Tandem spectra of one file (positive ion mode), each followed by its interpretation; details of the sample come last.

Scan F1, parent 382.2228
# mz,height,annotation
347.1859,100,C20H27O5+ loss of H2O + NH3
365.1970,58,C20H29O6+ loss of NH3
301.1800,24,C19H25O3+ loss of CH7NO3
273.1850,21,C18H25O2+
319.1899,21,C19H27O4+ loss of CH5NO2
291.1957,19,C18H27O3+ loss of C2H5NO3
195.1383,9,C12H19O2+
329.1752,9,C20H25O4+ loss of 2 H2O + NH3
147.1171,9,C11H15+
139.0756,8,C8H11O2+
283.1701,8,C19H23O2+ loss of CH9NO4
125.0599,7,C7H9O2+
217.1225,7,C14H17O2+
255.1745,7,C18H23O+
Interpretation: Likely formula C20H28O6 ([M+NH4]+, ion C20H32NO6+). (p = 0.99). Eluted at 8.1 min.

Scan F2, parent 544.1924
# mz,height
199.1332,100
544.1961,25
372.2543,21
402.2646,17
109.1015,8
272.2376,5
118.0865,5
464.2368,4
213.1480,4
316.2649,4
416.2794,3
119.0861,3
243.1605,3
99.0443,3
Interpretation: Not annotated. Eluted at 8.1 min.

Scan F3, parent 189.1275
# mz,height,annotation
189.1275,100,C13H17O+ (precursor)
171.1170,61,C13H15+ loss of H2O
156.0936,25,C12H12+•
145.1013,16,C11H13+ loss of C2H4O
159.1170,13,C12H15+ loss of CH2O
147.1170,11,C11H15+ loss of C2H2O
119.0857,8,C9H11+ loss of C4H6O
174.1041,5,
147.0806,4,C10H11O+ loss of C3H6
105.0700,4,C8H9+ loss of C5H8O
143.0857,4,C11H11+ loss of C2H6O
133.1013,3,C10H13+ loss of C3H4O
131.0856,2,
133.0650,2,
Interpretation: Ion formula C13H17O+; adduct and structure open. (p = 1.00). Eluted at 7.2 min.

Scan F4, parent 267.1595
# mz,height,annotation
267.1596,100,C15H23O4+ (precursor)
207.1384,87,C13H19O2+ loss of C2H4O2
235.1335,76,C14H19O3+ loss of CH4O
217.1229,43,C14H17O2+ loss of CH6O2
249.1490,39,C15H21O3+ loss of H2O
193.1227,31,C12H17O2+ loss of C3H6O2
189.1278,30,C13H17O+ loss of C2H6O3
97.0650,28,C6H9O+
175.1121,19,C12H15O+ loss of C3H8O3
207.1024,18,C12H15O3+ loss of C3H8O
119.0858,17,C9H11+
151.0758,17,C9H11O2+
107.0858,16,C8H11+
93.0701,16,C7H9+
Interpretation: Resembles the [M+H]+ spectrum of Methyl jasmonate (CCC=CCC1C(=O)CCC1CC(=O)OC, m/z 225.1485); the precursor differs by +C2H2O. Ion C15H23O4+, neutral C15H22O4. The scaffold is a hypothesis. Eluted at 7.7 min.

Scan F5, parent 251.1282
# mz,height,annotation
251.1284,100,C14H19O4+ (precursor)
209.1176,53,C12H17O3+ loss of C2H2O
193.0863,46,C11H13O3+ loss of C3H6O
125.0236,33,C6H5O3+
191.1069,21,C12H15O2+ loss of C2H4O2
107.0857,17,C8H11+
233.1539,16,
219.0656,16,
177.0913,16,C11H13O2+ loss of C3H6O2
145.1016,15,C11H13+
149.0965,15,C10H13O+
83.0858,15,C6H11+
167.0706,14,C9H11O3+ loss of C5H8O
173.0966,14,C12H13O+ loss of C2H6O3
Interpretation: Ion formula C14H19O4+; adduct and structure open. (p = 1.00). Eluted at 7.7 min.

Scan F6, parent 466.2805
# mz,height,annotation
448.2701,100,C25H38NO6+ loss of H2O
466.2806,76,C25H40NO7+ (precursor)
102.0551,17,C4H8NO2+
234.1493,10,C14H20NO2+
84.0447,10,C4H6NO+
142.0865,8,C7H12NO2+
124.0758,8,C7H10NO+
222.1496,4,C13H20NO2+
119.0857,4,C9H11+
128.0708,4,
125.0597,4,
81.0710,3,
431.2469,2,
216.1387,2,
Interpretation: Ion formula C25H40NO7+; adduct and structure open. (p = 1.00). Eluted at 8.0 min.

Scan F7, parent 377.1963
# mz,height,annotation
377.1970,100,C21H29O6+ (precursor)
359.1862,96,C21H27O5+ loss of H2O
313.1805,52,C20H25O3+ loss of CH2O2 + H2O
299.1651,51,C19H23O3+ loss of C2H6O3
107.0857,44,C8H11+
299.1286,43,C18H19O4+ loss of C3H10O2
157.1012,42,C12H13+
253.1233,42,
171.1171,42,C13H15+
341.1750,41,C21H25O4+ loss of 2 H2O
359.1482,41,
173.0965,41,C12H13O+
271.1335,41,C17H19O3+
317.1399,40,C18H21O5+ loss of C3H8O
Interpretation: Likely formula C21H28O6 ([M+H]+, ion C21H29O6+). (p = 0.91). Eluted at 7.4 min.

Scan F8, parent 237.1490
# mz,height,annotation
237.1488,100,C14H21O3+ (precursor)
123.0807,32,C8H11O+
219.1385,22,C14H19O2+ loss of H2O
177.1276,21,C12H17O+ loss of C2H4O2
177.0912,19,C11H13O2+ loss of C3H8O
125.0964,15,C8H13O+
191.1434,13,C13H19O+ loss of CH2O2
191.1071,13,
159.1172,13,C12H15+ loss of C2H6O3
149.0964,12,C10H13O+ loss of C4H8O2
145.1014,12,C11H13+ loss of C3H8O3
163.1121,12,C11H15O+ loss of C3H6O2
107.0858,11,C8H11+
179.1069,11,C11H15O2+ loss of C3H6O
Interpretation: Level 3: related to the [M+H-H2O]+ ion of Walleminone, C=C1CC(O)C(O)C(C)C(=O)CC2C1CC2(C)C, with +O -CH2 (+1.9793 Da). That gives C14H21O3+. The formula is firmer than the structure. Eluted at 7.5 min.

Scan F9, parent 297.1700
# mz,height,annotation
129.0548,100,C6H9O3+
265.1440,34,C15H21O4+ loss of CH4O
101.0598,19,C5H9O2+
223.1328,17,C13H19O3+ loss of C3H6O2
297.1709,12,C16H25O5+ (precursor)
177.0913,10,C11H13O2+
107.0856,8,C8H11+
237.1483,8,C14H21O3+ loss of C2H4O2
205.0863,8,
191.1069,8,C12H15O2+
219.1018,8,C13H15O3+ loss of C3H10O2
219.1378,7,C14H19O2+ loss of C2H6O3
139.0391,7,C7H7O3+
123.0805,7,C8H11O+
Interpretation: Ion formula C16H25O5+; adduct and structure open. (p = 0.99). Eluted at 7.2 min.

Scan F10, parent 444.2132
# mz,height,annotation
234.1128,100,C13H16NO3+
427.1870,28,C23H27N2O6+ loss of NH3
173.0963,19,C12H13O+
161.0963,6,C11H13O+
135.0805,5,C9H11O+
147.0806,4,
100.0394,3,
Interpretation: Ion formula C23H30N3O6+; adduct and structure open. (p = 1.00). Eluted at 8.1 min.

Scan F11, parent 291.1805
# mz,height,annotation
229.1438,100,C12H21O4+ loss of C2H6O2
259.1546,45,C13H23O5+ loss of CH4O
125.0962,34,C8H13O+
97.1013,25,C7H13+
215.1279,23,C11H19O4+ loss of C3H8O2
203.1274,16,C10H19O4+ loss of C4H8O2
107.0856,13,C8H11+
135.0806,10,C9H11O+
83.0858,8,C6H11+
153.0911,6,C9H13O2+
273.1488,6,
245.1541,5,
231.1378,5,
93.0700,5,C7H9+
Interpretation: Likely formula C14H26O6 ([M+H]+, ion C14H27O6+). (p = 0.99). Eluted at 7.4 min.

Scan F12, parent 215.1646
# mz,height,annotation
155.1432,100,C10H19O+ loss of C2H4O2
197.1538,61,C12H21O2+ loss of H2O
137.1327,41,C10H17+ loss of C2H6O3
169.1589,21,C11H21O+ loss of CH2O2
141.0911,15,C8H13O2+ loss of C4H10O
95.0857,15,C7H11+
83.0858,9,C6H11+
123.0806,8,
151.1484,7,C11H19+ loss of CH2O2 + H2O
81.0701,6,C6H9+
113.0962,6,C7H13O+
139.1119,4,
215.1649,3,C12H23O3+ (precursor)
109.1014,3,
Interpretation: Likely formula C12H22O3 ([M+H]+, ion C12H23O3+). (p = 0.97). Eluted at 7.8 min.

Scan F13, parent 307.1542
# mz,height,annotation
183.1383,100,C11H19O2+
307.1535,84,C17H23O5+ (precursor)
247.1330,28,C15H19O3+ loss of C2H4O2
289.1804,27,
275.1287,24,C16H19O4+ loss of CH4O
261.1493,24,C16H21O3+ loss of CH2O2
151.0757,22,C9H11O2+
107.0857,21,C8H11+
229.1228,20,C15H17O2+ loss of C2H6O3
289.1443,20,C17H21O4+ loss of H2O
187.1120,18,C13H15O+
159.1172,17,C12H15+
99.0442,17,C5H7O2+
201.1281,16,C14H17O+
Interpretation: Likely formula C17H22O5 ([M+H]+, ion C17H23O5+). (p = 0.78). Eluted at 7.6 min.

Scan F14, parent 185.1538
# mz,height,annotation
123.1170,100,C9H15+ loss of C2H6O2
85.0650,32,C5H9O+
109.1014,31,C8H13+ loss of C3H8O2
167.1433,25,C11H19O+ loss of H2O
107.0857,23,C8H11+ loss of C3H10O2
149.1327,20,C11H17+ loss of 2 H2O
83.0858,19,C6H11+
127.1119,17,C8H15O+ loss of C3H6O
95.0857,11,C7H11+ loss of C4H10O2
121.1013,10,C9H13+ loss of C2H8O2
81.0701,10,C6H9+
125.0962,8,C8H13O+ loss of C3H8O
97.0650,7,C6H9O+ loss of C5H12O
93.0700,6,C7H9+ loss of C4H12O2
Interpretation: Ion formula C11H21O2+; adduct and structure open. (p = 1.00). Eluted at 7.2 min.

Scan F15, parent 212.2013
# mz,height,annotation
212.2014,100,C13H26NO+ (precursor)
177.1641,71,C13H21+ loss of H2O + NH3
97.1015,58,C7H13+
195.1747,45,C13H23O+ loss of NH3
83.0859,41,C6H11+
95.0858,40,C7H11+
121.1015,34,
81.0702,31,C6H9+
111.0807,25,C7H11O+
135.1170,24,C10H15+ loss of C3H11NO
107.0859,23,C8H11+
125.0965,23,C8H13O+ loss of C5H13N
152.0814,20,
111.1172,20,C8H15+
Interpretation: Ion formula C13H26NO+; adduct and structure open. (p = 0.99). Eluted at 7.6 min.

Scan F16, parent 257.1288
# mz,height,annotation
257.1290,100,C15H17N2O2+ (precursor)
229.1339,58,C14H17N2O+ loss of CO
242.1053,57,C14H14N2O2+•
228.0892,41,C13H12N2O2+•
229.0976,34,C13H13N2O2+ loss of C2H4
212.1073,19,C14H14NO+ loss of CH3NO
200.0942,11,C12H12N2O+•
241.0974,9,C14H13N2O2+ loss of CH4
201.1390,8,C13H17N2+ loss of C2O2
184.1122,8,C13H14N+ loss of C2H3NO2
240.1025,7,C15H14NO2+ loss of NH3
197.0832,7,C13H11NO+•
239.1188,6,C15H15N2O+ loss of H2O
213.0662,6,C12H9N2O2+ loss of C3H8
Interpretation: Ion formula C15H17N2O2+; adduct and structure open. (p = 1.00). Eluted at 7.3 min.

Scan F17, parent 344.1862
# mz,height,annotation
135.0806,100,C9H11O+
116.0708,95,C5H10NO2+
127.0392,16,C6H7O3+
326.1758,10,C20H24NO3+ loss of H2O
344.1866,10,C20H26NO4+ (precursor)
85.0650,9,C5H9O+
107.0493,7,C7H7O+
143.1069,6,C8H15O2+
295.1541,6,
263.1283,5,C15H19O4+ loss of C5H7N
185.1174,4,C10H17O3+
302.1759,4,
125.0964,3,
309.1695,3,
Interpretation: Ion formula C20H26NO4+; adduct and structure open. Class: Benzene and substituted derivatives. (p = 1.00). Eluted at 7.3 min.

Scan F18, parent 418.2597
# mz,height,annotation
418.2585,100,C24H36NO5+ (precursor)
135.0807,94,C9H11O+
376.2130,43,C21H30NO5+ loss of C3H6
209.1177,32,C12H17O3+
173.0964,16,C12H13O+
251.1646,13,C15H23O3+
161.0965,11,C11H13O+
386.1612,6,
75.0445,6,C3H7O2+
208.1341,6,C12H18NO2+
107.0492,5,C7H7O+
400.2160,5,
191.1068,5,C12H15O2+
117.0912,5,C6H13O2+
Interpretation: Likely formula C24H35NO5 ([M+H]+, ion C24H36NO5+). Class: Benzene and substituted derivatives. (p = 0.95). Eluted at 7.5 min.
Structure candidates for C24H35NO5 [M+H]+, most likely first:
CC(C)OCC(O)COc1ccc(C(C)(C)c2ccc(OCC(O)CN)cc2)cc1 (in silico): 14%
other: 86%

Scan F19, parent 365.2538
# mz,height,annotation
139.1119,100,C9H15O+
183.1382,98,C11H19O2+
89.0599,72,C4H9O2+
121.1014,53,C9H13+
265.0817,46,
146.9820,42,
93.0700,31,C7H9+
81.0702,31,C6H9+
133.0861,26,C6H13O3+
247.0711,25,
95.0856,21,C7H11+
97.0650,20,C6H9O+
347.1840,20,
201.1475,18,
Interpretation: Likely formula C18H36O7 ([M+H]+, ion C18H37O7+). (p = 0.97). Eluted at 8.2 min.

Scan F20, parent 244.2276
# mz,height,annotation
244.2278,100,C14H30NO2+ (precursor)
104.0708,22,C4H10NO2+
213.1124,4,
226.2167,3,C14H28NO+ loss of H2O
180.0739,3,
104.1071,2,C5H14NO+
226.1812,2,
209.1536,2,
85.1014,2,C6H13+
149.0963,2,
170.1261,2,
152.0789,2,
86.0966,1,C5H12N+
191.1433,1,
Interpretation: Likely formula C14H29NO2 ([M+H]+, ion C14H30NO2+). (p = 0.91). Eluted at 7.6 min.
Structure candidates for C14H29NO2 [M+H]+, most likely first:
CCCCCCCCC(C)NCCCC(=O)O: 16%
other: 84%

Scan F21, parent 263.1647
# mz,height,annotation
263.1646,100,C16H23O3+ (precursor)
147.0806,11,C10H11O+
161.0963,10,C11H13O+
207.1019,10,C12H15O3+ loss of C4H8
203.1434,9,C14H19O+ loss of C2H4O2
189.0912,8,C12H13O2+ loss of C4H10O
119.0857,7,C9H11+
245.1541,7,C16H21O2+ loss of H2O
133.1013,6,C10H13+
159.1171,5,C12H15+
135.0806,4,
185.1328,4,C14H17+ loss of C2H6O3
157.1015,4,C12H13+
163.0756,3,
Interpretation: Level 3: related to the [M+H]+ ion of Terrecyclic Acid, C=C1C(=O)CC2C3CCC(C(=O)O)C12CC3(C)C, with +CH2 (+14.0157 Da). So [M+H]+ of C16H22O3. The formula is firmer than the structure. Eluted at 7.6 min.

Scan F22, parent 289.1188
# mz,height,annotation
289.1186,100,C15H17N2O4+ (precursor)
271.1085,28,C15H15N2O3+ loss of H2O
243.1133,16,C14H15N2O2+ loss of CH2O2
261.1243,8,C14H17N2O3+ loss of CO
271.1702,6,
243.1387,4,
203.1195,4,
188.0948,4,C11H12N2O+•
229.1230,3,
145.1016,3,C11H13+
229.1589,3,
271.1344,3,
243.1746,3,
186.0552,3,C11H8NO2+
Interpretation: Likely formula C15H16N2O4 ([M+H]+, ion C15H17N2O4+). (p = 0.94). Eluted at 7.6 min.

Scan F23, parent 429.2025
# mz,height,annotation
234.1129,100,C13H16NO3+
102.0551,50,C4H8NO2+
135.0806,39,C9H11O+
173.0964,33,C12H13O+
429.1974,21,
401.2073,15,C22H29N2O5+ loss of CO
411.1894,14,
161.0963,12,C11H13O+
147.0806,8,C10H11O+
145.1014,6,C11H13+
100.0394,4,
109.0649,4,
107.0491,3,
95.0494,3,
Interpretation: Likely formula C23H28N2O6 ([M+H]+, ion C23H29N2O6+). (p = 0.81). Eluted at 7.3 min.
Structure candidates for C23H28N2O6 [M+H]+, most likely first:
CC(C)(c1ccc(OCC(O)CNC=O)cc1)c1ccc(OCC2CNC(=O)O2)cc1 (in silico): 15%
other: 85%

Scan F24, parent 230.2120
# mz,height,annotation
177.1640,100,C13H21+ loss of 2 H2O + NH3
195.1745,58,C13H23O+ loss of H2O + NH3
97.1013,48,C7H13+
121.1013,44,C9H13+
95.0856,42,C7H11+
83.0857,36,C6H11+
135.1169,32,C10H15+ loss of C3H13NO2
212.2012,30,C13H26NO+ loss of H2O
81.0701,29,C6H9+
107.0856,23,C8H11+
97.0649,20,C6H9O+
111.0806,19,C7H11O+
125.0962,18,C8H13O+
139.1119,18,
Interpretation: Ion formula C13H28NO2+; adduct and structure open. Class: Fatty Acyls. (p = 0.99). Eluted at 7.6 min.

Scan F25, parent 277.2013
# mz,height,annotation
139.1119,100,C9H15O+
245.1752,96,C13H25O4+ loss of CH4O
183.1382,63,C11H19O2+ loss of C3H10O3
121.1013,48,C9H13+
81.0702,26,C6H9+
93.0700,25,C7H9+
89.0599,19,C4H9O2+
95.0857,17,C7H11+
97.0650,16,C6H9O+
107.0704,15,C4H11O3+
97.1013,12,C7H13+
111.1170,10,C8H15+
217.1223,10,
259.1335,9,
Interpretation: Likely formula C14H28O5 ([M+H]+, ion C14H29O5+). (p = 1.00). Eluted at 7.9 min.

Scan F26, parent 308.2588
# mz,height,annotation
308.2589,100,C19H34NO2+ (precursor)
240.1962,83,C14H26NO2+ loss of C5H8
104.0708,63,C4H10NO2+
116.0708,40,C5H10NO2+
172.1334,40,C9H18NO2+
170.1178,38,C9H16NO2+
238.1807,32,C14H24NO2+ loss of C5H10
184.1336,19,C10H18NO2+
151.0756,18,C9H11O2+
152.0791,17,
87.0442,14,C4H7O2+
98.0602,14,C5H8NO+
102.0551,9,C4H8NO2+
208.1419,9,
Interpretation: Ion formula C19H34NO2+; adduct and structure open. (p = 1.00). Eluted at 7.1 min.

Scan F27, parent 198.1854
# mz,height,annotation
198.1854,100,C12H24NO+ (precursor)
135.1170,92,C10H15+ loss of C2H9NO
83.0858,89,C6H11+
163.1484,86,C12H19+ loss of H2O + NH3
152.1436,74,C10H18N+ loss of C2H6O
97.1013,62,C7H13+
107.0857,56,C8H11+ loss of C4H13NO
181.1590,49,C12H21O+ loss of NH3
81.0702,48,C6H9+
93.0701,46,C7H9+
95.0857,42,C7H11+
97.0650,41,C6H9O+
91.0542,40,C7H7+
153.1278,33,C10H17O+ loss of C2H7N
Interpretation: Likely formula C12H23NO ([M+H]+, ion C12H24NO+). (p = 0.92). Eluted at 7.4 min.

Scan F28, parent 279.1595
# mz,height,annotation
279.1599,100,C16H23O4+ (precursor)
261.1492,31,C16H21O3+ loss of H2O
149.0236,29,C8H5O3+
219.1378,22,C14H19O2+ loss of C2H4O2
233.1541,20,C15H21O2+ loss of CH2O2
219.1018,19,C13H15O3+ loss of C3H8O
159.1171,18,C12H15+
153.0549,18,C8H9O3+
247.1332,17,C15H19O3+ loss of CH4O
237.1492,17,C14H21O3+ loss of C2H2O
201.0899,16,
173.1327,16,C13H17+
159.0808,16,C11H11O+
173.0965,16,C12H13O+
Interpretation: Ion formula C16H23O4+; adduct and structure open. (p = 1.00). Eluted at 7.4 min.

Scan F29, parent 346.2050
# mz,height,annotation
176.0742,100,C7H14NO2S+
194.0848,68,C7H16NO3S+
346.2054,57,C17H32NO4S+ (precursor)
298.2017,40,C16H28NO4+ loss of CH4S
110.0602,31,C6H8NO+
158.0637,31,C7H12NOS+
328.1946,24,C17H30NO3S+ loss of H2O
128.0707,19,C6H10NO2+
159.0476,8,C7H11O2S+
135.1169,6,C10H15+
135.0807,6,C9H11O+
107.0857,5,C8H11+
93.0699,5,C7H9+
297.1342,4,
Interpretation: Ion formula probably C17H32NO4S+. (p = 0.87). Eluted at 8.1 min.

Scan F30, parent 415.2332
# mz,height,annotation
125.0963,100,C8H13O+
97.1014,79,C7H13+
189.1124,75,C9H17O4+
227.1280,55,C12H19O4+
415.2327,52,C21H35O8+ (precursor)
83.0858,24,C6H11+
107.0857,22,C8H11+
135.0805,12,C9H11O+
397.2282,12,
171.1019,11,C9H15O3+
149.0235,10,C8H5O3+
81.0701,10,C6H9+
153.0912,10,C9H13O2+
312.2906,9,
Interpretation: Ion formula C21H35O8+; adduct and structure open. (p = 0.94). Eluted at 8.0 min.

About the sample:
Source given for the study: environmental samples
Acquired on: Q Exactive
This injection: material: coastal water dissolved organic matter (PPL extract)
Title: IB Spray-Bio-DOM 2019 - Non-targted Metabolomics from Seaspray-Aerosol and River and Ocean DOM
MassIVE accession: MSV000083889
